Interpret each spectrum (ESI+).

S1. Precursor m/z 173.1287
114.091/100% "C6H12NO+ (C2H5NO lost)", 131.118/56% "C6H15N2O+ (C2H2O lost)", 86.096/40% "C5H12N+ (C3H5NO2 lost)", 156.138/18%, 72.081/18% "C4H10N+", 173.129/12% "C8H17N2O2+ precursor", 115.095/7%, 113.107/6% "C6H13N2+ (C2H4O2 lost)", 132.121/4%, 72.045/4% "C3H6NO+", 100.076/3% "C5H10NO+ (C3H7NO lost)"
Interpretation: [M+H]+ of N-(4-acetamidobutyl)acetamide (C8H16N2O2); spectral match. CC(=O)NCCCCNC(C)=O. Observed at 0.5 min.

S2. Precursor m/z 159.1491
86.096/100% "C5H12N+ (C3H7NO lost)", 142.123/55% "C8H16NO+ (NH3 lost)", 159.149/52% "C8H19N2O+ precursor", 86.060/10% "C4H8NO+ (C4H11N lost)", 87.100/6%, 143.126/6%, 103.123/5% "C5H15N2+ (C3H4O lost)", 57.034/4% "C3H5O+", 113.964/3%
Interpretation: Level 2: C3:0 Cadaverine | C8H18N2O | [M+H]+ | CCC(=O)NCCCCCN. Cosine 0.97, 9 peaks. Observed at 0.4 min.

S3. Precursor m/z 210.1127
152.071/100% "C8H10NO2+ (C3H6O lost)", 210.113/98% "C11H16NO3+ precursor", 165.055/49% "C9H9O3+ (C2H7N lost)", 123.044/43% "C7H7O2+ (C4H9NO lost)", 149.060/42% "C9H9O2+ (C2H7NO lost)", 164.107/31% "C10H14NO+ (CH2O2 lost)", 147.044/29% "C9H7O2+ (C2H9NO lost)", 150.055/21% "C8H8NO2+ (C3H8O lost)", 192.102/19% "C11H14NO2+ (H2O lost)", 105.034/18% "C7H5O+", 194.082/17% "C10H12NO3+ (CH4 lost)", 166.086/17% "C9H12NO2+ (C2H4O lost)", 119.049/15% "C8H7O+ (C3H9NO2 lost)", 140.071/15% "C7H10NO2+ (C4H6O lost)", 164.082/14%, 109.076/13%, 87.044/12% "C4H7O2+", 194.118/12%, 114.091/12% "C6H12NO+ (C5H4O2 lost)", 101.060/11% "C5H9O2+", 86.096/11% "C5H12N+", 72.081/10% "C4H10N+"
Interpretation: C11H16NO3+; most likely C11H15NO3 as [M+H]+. No structure assigned. Class: Carboxylic acids and derivatives. Confidence 0.93. Observed at 0.4 min.

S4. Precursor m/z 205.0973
188.071/100% "C11H10NO2+ (NH3 lost)", 146.060/87% "C9H8NO+ (C2H5NO lost)", 189.074/14%, 144.081/12% "C10H10N+ (CH3NO2 lost)", 147.063/10%, 159.092/9% "C10H11N2+ (CH2O2 lost)", 118.065/9% "C8H8N+ (C3H5NO2 lost)", 170.060/4% "C11H8NO+ (H2O + NH3 lost)", 90.977/4%, 132.081/3% "C9H10N+ (C2H3NO2 lost)"
Interpretation: Tryptophan, C11H12N2O2, [M+H]+, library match (level 2). SMILES NC(Cc1c[nH]c2ccccc12)C(=O)O Could also be O=C(O)CNCc1c[nH]c2ccccc12. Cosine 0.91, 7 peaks. Observed at 1.0 min.

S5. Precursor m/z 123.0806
123.081/100% "C8H11O+ precursor", 79.018/51% "C5H3O+ (C3H8 lost)", 88.023/23%, 70.013/14%, 95.049/8% "C6H7O+ (C2H4 lost)", 56.965/7%, 95.086/6% "C7H11+ (CO lost)", 79.054/5% "C6H7+ (C2H4O lost)", 96.044/5%, 100.024/4%, 67.055/4% "C5H7+ (C3H4O lost)", 81.070/3% "C6H9+ (C2H2O lost)", 97.008/3%, 55.935/3%, 81.014/2%, 61.008/2%
Interpretation: C8H11O+; most likely C8H10O as [M+H]+. No structure assigned. Confidence 0.96. Observed at 1.8 min.

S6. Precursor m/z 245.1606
245.161/100% "C10H21N4O3+ precursor", 158.092/33% "C6H12N3O2+ (C4H9NO lost)", 186.113/26% "C9H16NO3+ (CH5N3 lost)", 175.119/24% "C6H15N4O2+ (C4H6O lost)", 70.065/21% "C4H8N+", 228.134/20% "C10H18N3O3+ (NH3 lost)", 116.071/17% "C5H10NO2+", 115.087/15% "C5H11N2O+", 183.113/15%, 185.129/14% "C9H17N2O2+ (CH4N2O lost)", 200.107/9%, 113.071/8% "C5H9N2O+", 112.087/7% "C5H10N3+", 60.056/6%, 72.081/6% "C4H10N+", 71.049/6% "C4H7O+", 124.076/5%, 114.103/5% "C5H12N3+", 88.076/5% "C4H10NO+", 100.076/5% "C5H10NO+", 84.081/4%, 130.098/4% "C5H12N3O+"
Interpretation: [M+H]+ of C4:0 N-Acyl Arginine (C10H20N4O3); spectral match. C(C)CC(=O)NC(CCCN=C(N)N)C(=O)O. Observed at 0.4 min.

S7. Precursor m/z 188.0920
170.081/100% "C8H12NO3+ (H2O lost)", 84.044/61% "C4H6NO+", 142.086/21% "C7H12NO2+ (CH2O2 lost)", 86.096/18% "C5H12N+", 124.076/14% "C7H10NO+ (CH2O2 + H2O lost)", 144.102/14% "C7H14NO2+ (CO2 lost)", 142.123/13%, 171.085/10%, 144.138/10%, 96.081/9% "C6H10N+ (C2H4O4 lost)", 188.092/8% "C8H14NO4+ precursor", 86.060/5% "C4H8NO+", 114.128/5%, 128.107/5%, 128.071/4% "C6H10NO2+ (C2H4O2 lost)", 172.097/4%, 130.050/3%, 100.076/3%, 160.076/3%, 85.065/3%, 85.048/3%
Interpretation: Ion formula C8H14NO4+; adduct and structure open. Class: Carboxylic acids and derivatives. Confidence 0.98. Observed at 0.4 min.

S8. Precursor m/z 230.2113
230.211/100% "C13H28NO2+ precursor", 86.096/46% "C5H12N+", 130.123/38% "C7H16NO+", 72.081/31% "C4H10N+", 90.091/26% "C4H12NO+", 131.126/4%, 87.100/3%, 208.955/3%, 85.065/3% "C5H9O+", 55.055/3% "C4H7+", 84.960/3%, 84.081/2% "C5H10N+", 210.921/2%, 185.165/2%, 132.102/2%, 123.117/2%, 118.086/1%, 157.079/1%, 168.139/1%
Interpretation: C13H28NO2+; most likely C13H27NO2 as [M+H]+. No structure assigned. Confidence 0.93. Observed at 0.8 min.
Structure candidates for C13H27NO2 [M+H]+, most likely first: 1-(2-hydroxybutyl)-2,2,6,6-tetramethylpiperidin-4-ol, CCC(O)CN1C(C)(C)CC(O)CC1(C)C (0.06) | CC(C)(O)CN1C(C)(C)CC(O)CC1(C)C (0.04) | not listed (0.90)

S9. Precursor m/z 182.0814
136.076/100% "C8H10NO+ tyrosine immonium", 113.964/79%, 165.055/42% "C9H9O3+ (NH3 lost)", 123.044/39% "C7H7O2+ (C2H5NO lost)", 119.049/22% "C8H7O+ (CH5NO2 lost)", 147.044/20% "C9H7O2+ (H2O + NH3 lost)", 131.974/18%, 141.959/16%, 159.969/12%, 137.079/10%, 72.937/9%, 182.081/8% "C9H12NO3+ precursor", 91.054/7% "C7H7+ benzyl/tropylium", 166.058/4%, 90.948/4%, 124.048/3%, 159.013/3%, 95.049/3%
Interpretation: C9H11NO3, seen as [M+H]+; assigned to Tyrosine, NC(Cc1ccc(O)cc1)C(=O)O. Confidence 0.95. Observed at 0.4 min.
Structure candidates for C9H11NO3 [M+H]+, most likely first: Tyrosine, NC(Cc1ccc(O)cc1)C(=O)O (0.95) | not listed (0.05)

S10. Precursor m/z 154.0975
95.060/100% "C5H7N2+ (C2H5NO lost)", 137.071/47% "C7H9N2O+ (NH3 lost)", 154.098/36% "C7H12N3O+ precursor", 112.087/27% "C5H10N3+ (C2H2O lost)", 136.087/23% "C7H10N3+ (H2O lost)", 113.964/6%, 96.064/5%, 130.017/4%
Interpretation: C7H11N3O, seen as [M+H]+; assigned to N-Acetylhistamine, CC(=O)NCCc1c[nH]cn1. Confidence 0.92. Observed at 0.3 min.
Structure candidates for C7H11N3O [M+H]+, most likely first: N-Acetylhistamine, CC(=O)NCCc1c[nH]cn1 (0.92) | not listed (0.08)

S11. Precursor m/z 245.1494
245.150/100% "C11H21N2O4+ precursor", 113.035/19% "C4H5N2O2+", 70.065/7% "C4H8N+", 100.076/6% "C5H10NO+", 140.071/4% "C7H10NO2+", 60.081/3% "C3H10N+", 84.081/3% "C5H10N+", 72.081/3% "C4H10N+", 58.066/2% "C3H8N+", 228.134/2%, 158.081/2% "C7H12NO3+ (C4H9NO lost)", 84.045/2% "C4H6NO+", 114.055/2% "C5H8NO2+", 183.113/2% "C9H15N2O2+ (C2H6O2 lost)", 116.071/2% "C5H10NO2+", 130.087/1% "C6H12NO2+", 86.096/1% "C5H12N+", 114.038/1%, 129.139/1% "C7H17N2+", 74.006/1%, 132.077/1%, 152.071/1% "C8H10NO2+ (C3H11NO2 lost)"
Interpretation: Ion formula C11H21N2O4+; adduct and structure open. Confidence 0.98. Observed at 0.3 min.

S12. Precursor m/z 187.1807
86.096/100% "C5H12N+", 187.181/60% "C10H23N2O+ precursor", 170.154/49% "C10H20NO+ (NH3 lost)", 163.940/33%, 55.935/26%, 128.951/21%, 105.935/17%, 109.065/16%, 90.948/15%, 123.946/13%, 119.975/12%, 85.065/10% "C5H9O+", 103.123/9% "C5H15N2+ (C5H8O lost)", 181.951/9%, 135.946/9%, 117.960/8%, 87.100/8%, 116.952/8%, 118.943/7%, 146.961/7%, 171.157/7%, 114.091/6% "C6H12NO+ (C4H11N lost)"
Interpretation: C10H23N2O+; most likely C10H22N2O as [M+H]+. No structure assigned. Confidence 0.97. Observed at 0.9 min.

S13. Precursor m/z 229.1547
229.155/100% "C11H21N2O3+ precursor", 100.076/32% "C5H10NO+", 142.086/14% "C7H12NO2+ (C4H9NO lost)", 88.076/14% "C4H10NO+", 70.065/12% "C4H8N+", 184.108/7%, 172.097/4% "C8H14NO3+ (C3H7N lost)", 114.091/4% "C6H12NO+", 60.081/3% "C3H10N+", 116.071/3% "C5H10NO2+", 158.092/3%, 124.076/2% "C7H10NO+", 213.160/2%, 84.081/2% "C5H10N+", 214.119/2%, 72.081/2% "C4H10N+", 175.119/2%, 115.087/2% "C5H11N2O+", 58.066/1% "C3H8N+", 114.055/1% "C5H8NO2+", 112.087/1%, 101.079/1%
Interpretation: Ion formula C11H21N2O3+; adduct and structure open. Confidence 0.97. Observed at 0.3 min.

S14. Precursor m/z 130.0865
84.081/100% "C5H10N+ (CH2O2 lost)", 130.086/64% "C6H12NO2+ precursor", 84.044/13% "C4H6NO+ (C2H6O lost)", 86.096/12% "C5H12N+ (CO2 lost)", 97.008/10%, 113.964/10%, 72.937/9%, 107.950/7%, 88.953/5%, 85.084/5%, 89.940/5%, 87.004/5%, 125.961/4%, 120.024/3%, 85.065/3%, 71.930/3%, 114.128/3%
Interpretation: C6H12NO2+; most likely C6H11NO2 as [M+H]+. No structure assigned. Class: Carboxylic acids and derivatives. Confidence 0.95. Observed at 0.4 min.
Structure candidates for C6H11NO2 [M+H]+, most likely first: Pipecolic acid, O=C(O)C1CCCCN1 (0.47) | N-Methyl-L-proline, CN1CCCC1C(=O)O (0.04) | not listed (0.49)

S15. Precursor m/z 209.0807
149.060/100% "C9H9O2+ (C2H4O2 lost)", 163.075/25% "C10H11O2+ (CH2O2 lost)", 123.044/21% "C7H7O2+ (C4H6O2 lost)", 191.070/17% "C11H11O3+ (H2O lost)", 150.063/11%, 105.033/8% "C7H5O+", 209.080/8% "C11H13O4+ precursor", 80.948/8%, 96.044/6%, 87.044/6% "C4H7O2+", 84.960/6%, 203.938/6%, 147.044/5% "C9H7O2+ (C2H6O2 lost)", 151.039/5% "C8H7O3+ (C3H6O lost)", 185.928/4%, 192.102/4%, 70.065/4%, 107.049/4%, 95.086/3%, 137.883/3%, 68.997/3%, 164.034/3%
Interpretation: Ion formula C11H13O4+; adduct and structure open. Confidence 1.00. Observed at 1.3 min.

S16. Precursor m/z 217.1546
129.102/100% "C6H13N2O+ (C4H8O2 lost)", 84.081/75% "C5H10N+", 130.087/55% "C6H12NO2+ (C4H9NO lost)", 217.155/54% "C10H21N2O3+ precursor", 147.113/33% "C6H15N2O2+ (C4H6O lost)", 112.076/23% "C6H10NO+", 74.060/20% "C3H8NO+", 70.065/18% "C4H8N+", 154.123/13% "C9H16NO+ (CH5NO2 lost)", 172.097/12%, 171.113/10%, 72.081/9% "C4H10N+", 157.097/8%, 71.049/8% "C4H7O+", 126.092/8%, 98.096/8%, 181.134/8% "C10H17N2O+ (2 H2O lost)", 200.128/7% "C10H18NO3+ (NH3 lost)", 199.145/7% "C10H19N2O2+ (H2O lost)", 173.128/7%, 60.045/6%, 158.081/6%
Interpretation: Level 3: C10H20N2O3 | [M+H]+ | Lys-C4:0 or isomer | CCCC(=O)NC(CCCCN)C(=O)O Ambiguous: C4:0 N-Acyl Lysine (CCCC(=O)NCCCCC(N)C(=O)O) fits too. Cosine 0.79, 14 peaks. Observed at 0.4 min.

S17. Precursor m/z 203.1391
86.096/100% "C5H12N+", 126.091/30% "C7H12NO+ (C2H7NO2 lost)", 158.117/28% "C8H16NO2+ (CH3NO lost)", 125.108/20% "C7H13N2+ (C2H6O3 lost)", 109.065/18% "C7H9O+ (C2H10N2O2 lost)", 169.086/16%, 138.055/15%, 84.081/15% "C5H10N+", 100.076/14% "C5H10NO+", 185.129/13% "C9H17N2O2+ (H2O lost)", 143.118/12% "C7H15N2O+ (C2H4O2 lost)", 102.091/12% "C5H12NO+", 86.060/12% "C4H8NO+", 144.066/9% "C6H10NO3+ (C3H9N lost)", 114.055/9% "C5H8NO2+ (C4H11NO lost)", 158.060/8%, 97.028/7% "C5H5O2+", 123.081/7% "C8H11O+ (CH8N2O2 lost)", 128.951/7%, 70.065/7% "C4H8N+", 90.977/6%, 125.060/6% "C7H9O2+ (C2H10N2O lost)"
Interpretation: Best ion formula, uncertain: C9H19N2O3+. Confidence 0.89. Observed at 0.4 min.

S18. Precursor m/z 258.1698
258.170/100% "C13H24NO4+ precursor", 58.066/79% "C3H8N+", 123.117/29% "C9H15+", 84.081/11% "C5H10N+", 81.070/8% "C6H9+", 158.092/7%, 91.888/6%, 200.128/6% "C10H18NO3+ (C3H6O lost)", 140.143/6% "C9H18N+", 175.119/5%, 242.151/4%, 116.071/4% "C5H10NO2+", 240.830/4%, 225.100/4%, 147.111/4%, 203.875/3%, 63.034/3%, 76.991/3%, 51.037/3%
Interpretation: C13H24NO4+; most likely C13H23NO4 as [M+H]+. No structure assigned. Confidence 0.96. Observed at 0.8 min.
Structure candidates for C13H23NO4 [M+H]+, most likely first: 4-oxo-4-(2,2,6,6-tetramethylpiperidin-4-yl)oxybutanoic acid, CC1(C)CC(OC(=O)CCC(=O)O)CC(C)(C)N1 (0.39) | COC(=O)CC(=O)OC1CC(C)(C)NC(C)(C)C1 (0.07) | not listed (0.54)

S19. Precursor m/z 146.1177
86.060/100% "C4H8NO+ (C3H8O lost)", 146.118/86% "C7H16NO2+ precursor", 100.112/49% "C6H14N+ (CH2O2 lost)", 128.071/49%, 84.044/48% "C4H6NO+ (C3H10O lost)", 86.096/43% "C5H12N+ (C2H4O2 lost)", 87.044/40% "C4H7O2+ (C3H9N lost)", 72.081/34% "C4H10N+ (C3H6O2 lost)", 128.107/25% "C7H14NO+ (H2O lost)", 60.081/24% "C3H10N+ (C4H6O2 lost)", 84.081/21% "C5H10N+ (C2H6O2 lost)", 102.055/20% "C4H8NO2+ (C3H8 lost)", 130.050/19%, 123.964/16%, 101.060/15% "C5H9O2+ (C2H7N lost)", 128.019/13%, 72.045/13% "C3H6NO+ (C4H10O lost)", 100.076/10% "C5H10NO+ (C2H6O lost)", 97.008/10%, 90.055/10% "C3H8NO2+ (C4H8 lost)", 130.008/10%, 112.112/9%
Interpretation: Ion formula C7H16NO2+; adduct and structure open. Confidence 1.00. Observed at 0.4 min.

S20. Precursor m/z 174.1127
128.107/100% "C7H14NO+ (CH2O2 lost)", 174.113/69% "C8H16NO3+ precursor", 128.071/38% "C6H10NO2+ (C2H6O lost)", 114.128/30%, 156.102/27% "C8H14NO2+ (H2O lost)", 70.065/23% "C4H8N+", 86.096/22% "C5H12N+ (C3H4O3 lost)", 156.066/12%, 88.039/12% "C3H6NO2+ (C5H10O lost)", 129.110/11%, 134.045/10%, 114.055/10% "C5H8NO2+ (C3H8O lost)", 110.097/10% "C7H12N+ (CH2O2 + H2O lost)", 72.045/9% "C3H6NO+", 84.044/9% "C4H6NO+ (C4H10O2 lost)", 116.071/8% "C5H10NO2+ (C3H6O lost)", 84.081/8% "C5H10N+ (C3H6O3 lost)", 151.937/7%, 158.081/7% "C7H12NO3+ (CH4 lost)", 112.076/7% "C6H10NO+ (C2H6O2 lost)", 114.091/7% "C6H12NO+ (C2H4O2 lost)", 60.056/6%
Interpretation: C8H16NO3+; most likely C8H15NO3 as [M+H]+. No structure assigned. Confidence 0.86. Observed at 0.3 min.

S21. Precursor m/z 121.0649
121.065/100% "C8H9O+ precursor", 93.070/34% "C7H9+ (CO lost)", 103.054/24% "C8H7+ (H2O lost)", 91.054/20% "C7H7+ (CH2O lost)", 95.049/14% "C6H7O+ (C2H2 lost)", 61.040/10%, 79.018/10% "C5H3O+ (C3H6 lost)", 105.033/5% "C7H5O+ (CH4 lost)", 79.054/4% "C6H7+ (C2H2O lost)", 94.073/4%, 97.008/4%, 84.960/3%, 88.023/3%, 53.039/3% "C4H5+ (C4H4O lost)", 70.013/2%, 104.058/2%, 92.057/2%, 80.050/2%, 100.024/2%, 112.039/1%, 105.070/1%, 78.997/1%
Interpretation: Ion formula C8H9O+; adduct and structure open. Confidence 1.00. Observed at 0.4 min.

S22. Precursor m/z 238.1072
190.087/100% "C11H12NO2+ (CH4O2 lost)", 150.091/89% "C9H12NO+ (C3H4O3 lost)", 238.107/84% "C12H16NO4+ precursor", 145.065/65% "C10H9O+ (C2H7NO3 lost)", 220.097/37% "C12H14NO3+ (H2O lost)", 202.087/34% "C12H12NO2+ (2 H2O lost)", 89.060/19% "C4H9O2+", 191.090/12%, 146.068/11%, 90.977/11%, 151.095/8%, 84.960/8%, 71.013/7% "C3H3O2+", 163.075/6% "C10H11O2+ (C2H5NO2 lost)", 133.087/6% "C6H13O3+", 203.091/6%, 190.137/6%, 163.012/5%, 105.034/5% "C7H5O+", 166.134/5%, 110.988/5%, 137.126/5%
Interpretation: Ion formula C12H16NO4+; adduct and structure open. Confidence 1.00. Observed at 1.2 min.

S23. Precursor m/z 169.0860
109.065/100% "C7H9O+ (C2H4O2 lost)", 128.019/57%, 152.071/56%, 81.070/45% "C6H9+ (C3H4O3 lost)", 123.081/37% "C8H11O+ (CH2O2 lost)", 146.030/35%, 111.044/33% "C6H7O2+ (C3H6O lost)", 89.060/20% "C4H9O2+ (C5H4O lost)", 88.953/19%, 118.035/16%, 111.080/16% "C7H11O+ (C2H2O2 lost)", 84.960/13%, 127.075/12% "C7H11O2+ (C2H2O lost)", 128.971/12%, 125.096/12% "C8H13O+ (CO2 lost)", 141.971/12%, 124.076/11%, 107.086/11% "C8H11+ (CH2O3 lost)", 147.031/11%, 147.025/11%, 151.075/10% "C9H11O2+ (H2O lost)", 169.085/10% "C9H13O3+ precursor"
Interpretation: C9H13O3+; most likely C9H12O3 as [M+H]+. No structure assigned. Confidence 0.91. Observed at 1.4 min.
Structure candidates for C9H12O3 [M+H]+, most likely first: 3-methyl-2-(3-oxobutyl)-2H-furan-5-one, CC(=O)CCC1OC(=O)C=C1C (0.09) | 3,5-dimethyl-5-(2-oxopropyl)furan-2-one, CC(=O)CC1(C)C=C(C)C(=O)O1 (0.04) | CC(=O)CCC1=C(C)COC1=O (in silico) (0.03) | not listed (0.84)

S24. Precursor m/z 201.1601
145.134/100% "C7H17N2O+ (C3H4O lost)", 86.096/73% "C5H12N+", 128.107/54% "C7H14NO+ (C3H7NO lost)", 201.160/32% "C10H21N2O2+ precursor", 159.149/30% "C8H19N2O+ (C2H2O lost)", 142.123/30% "C8H16NO+ (C2H5NO lost)", 131.974/25%, 159.969/12%, 132.970/7%, 146.137/7%, 160.965/7%, 129.111/6%, 115.980/6%, 177.980/6%, 149.985/6%, 113.964/5%, 155.975/4%, 87.100/4%, 116.975/3%, 72.045/3%, 128.144/3%, 128.951/3%
Interpretation: Tentatively CCC(=O)NCCCCCNC(C)=O or a related isomer (C10H20N2O2, [M+H]+). This structure is predicted, not taken from a compound database. Confidence 0.92. Observed at 1.3 min.
Structure candidates for C10H20N2O2 [M+H]+, most likely first: CCC(=O)NCCCCCNC(C)=O (in silico) (0.92) | not listed (0.08)

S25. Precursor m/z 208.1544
208.154/100% "C9H22NO4+ precursor", 146.118/34% "C7H16NO2+ (C2H6O2 lost)", 70.065/15% "C4H8N+", 150.113/11% "C6H16NO3+ (C3H6O lost)", 88.076/9% "C4H10NO+", 132.102/6% "C6H14NO2+ (C3H8O2 lost)", 74.060/6% "C3H8NO+", 59.050/6% "C3H7O+", 96.081/5% "C6H10N+", 85.028/4% "C4H5O2+", 69.034/3% "C4H5O+", 86.060/3% "C4H8NO+", 114.091/3% "C6H12NO+ (C3H10O3 lost)", 147.121/3%, 91.039/2% "C3H7O3+", 61.029/2% "C2H5O2+", 129.055/2%, 101.060/2% "C5H9O2+", 83.049/2% "C5H7O+", 97.028/2% "C5H5O2+", 55.055/2% "C4H7+", 86.097/2% "C5H12N+"
Interpretation: Ion formula C9H22NO4+; adduct and structure open. Confidence 1.00. Observed at 0.3 min.
Structure candidates for C9H22NO4 [M]+, most likely first: tris(2-hydroxyethyl)-(2-hydroxypropyl)azanium, CC(O)C[N+](CCO)(CCO)CCO (0.19) | not listed (0.81)

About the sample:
Sample origin: Homo sapiens
MS platform: Q Exactive
Study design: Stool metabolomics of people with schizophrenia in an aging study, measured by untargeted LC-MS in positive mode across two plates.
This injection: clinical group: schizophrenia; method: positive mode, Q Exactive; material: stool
Dataset: Schizophrenia and aging study
